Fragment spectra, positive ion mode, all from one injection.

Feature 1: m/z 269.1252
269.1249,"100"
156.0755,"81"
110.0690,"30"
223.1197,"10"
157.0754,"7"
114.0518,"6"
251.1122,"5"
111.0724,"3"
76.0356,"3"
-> Level 2: N-Acetyl-L-carnosine | C11H16N4O4 | [M+H]+ | C(=O)(O)C(Cc1cnc[nH]1)NC(=O)CCNC(C)=O. Compound class: Organic acids and derivatives / Peptidomimetics. RT = 0.3 min.
Fragment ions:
- 269.1249: precursor
- 251.1122: C11H15N4O3+ loss of H2O
- 156.0755: C6H10N3O2+ (piece *NC(Cc1cnc[nH]1)C(=O)O)

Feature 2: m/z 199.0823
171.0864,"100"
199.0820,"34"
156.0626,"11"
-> C7H11N4O3+; most likely C7H10N4O3 as [M+H]+. No structure assigned. RT = 0.4 min.
Fragment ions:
- 199.0820: precursor
- 171.0864: C6H11N4O2+ loss of CO
- 156.0626: C5H8N4O2+•

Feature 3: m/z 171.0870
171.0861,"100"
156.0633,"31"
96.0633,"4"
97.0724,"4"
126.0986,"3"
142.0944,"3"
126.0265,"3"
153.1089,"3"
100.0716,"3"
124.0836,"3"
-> Composition C6H11N4O2+; not identified further. Possibly formed in the source. RT = 0.4 min.
Fragment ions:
- 171.0861: precursor
- 156.0633: C5H8N4O2+•

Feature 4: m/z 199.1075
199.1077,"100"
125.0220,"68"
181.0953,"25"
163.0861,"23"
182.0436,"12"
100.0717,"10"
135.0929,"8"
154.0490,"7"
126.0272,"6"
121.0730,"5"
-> C9H15N2O3+; most likely C9H14N2O3 as [M+H]+. No structure assigned. RT = 0.7 min.
Structure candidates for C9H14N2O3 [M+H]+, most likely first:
- 2-Methyl-3-(2',3',4'-trihydroxybutyl)pyrazine, Cc1nccnc1CC(O)C(O)CO 0.49
- 4-(6-methylpyrazin-2-yl)butane-1,2,3-triol, Cc1cncc(CC(O)C(O)CO)n1 0.18
- none of these 0.33
Fragment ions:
- 199.1077: precursor
- 181.0953: C9H13N2O2+ loss of H2O
- 163.0861: C9H11N2O+ loss of 2 H2O
- 154.0490: C7H8NO3+ loss of C2H7N
- 125.0220: C6H5O3+ loss of C3H10N2

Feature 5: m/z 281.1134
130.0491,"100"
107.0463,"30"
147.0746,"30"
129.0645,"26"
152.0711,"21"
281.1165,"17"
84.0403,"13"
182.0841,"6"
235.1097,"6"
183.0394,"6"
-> C13H17N2O5+; most likely C13H16N2O5 as [M+H]+. No structure assigned. Class: Carboxylic acids and derivatives. RT = 0.9 min.
Structure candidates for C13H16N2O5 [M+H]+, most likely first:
- 3-hydroxyphenylacetoylglutamine, NC(=O)CCC(NC(=O)Cc1cccc(O)c1)C(=O)O 0.18
- NC(=O)CCC(NC(=O)Cc1ccc(O)cc1)C(=O)O (in silico) 0.17
- none of these 0.65
Fragment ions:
- 183.0394: C7H7N2O4+ loss of C6H10O
- 130.0491: C5H8NO3+
- 129.0645: C5H9N2O2+

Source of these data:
Sample origin: Homo sapiens
Acquired on: maXis
Study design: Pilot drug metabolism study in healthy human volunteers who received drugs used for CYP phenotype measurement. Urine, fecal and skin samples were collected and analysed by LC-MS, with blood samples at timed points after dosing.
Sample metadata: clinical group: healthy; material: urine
Title: DrugMetabolism
Keywords: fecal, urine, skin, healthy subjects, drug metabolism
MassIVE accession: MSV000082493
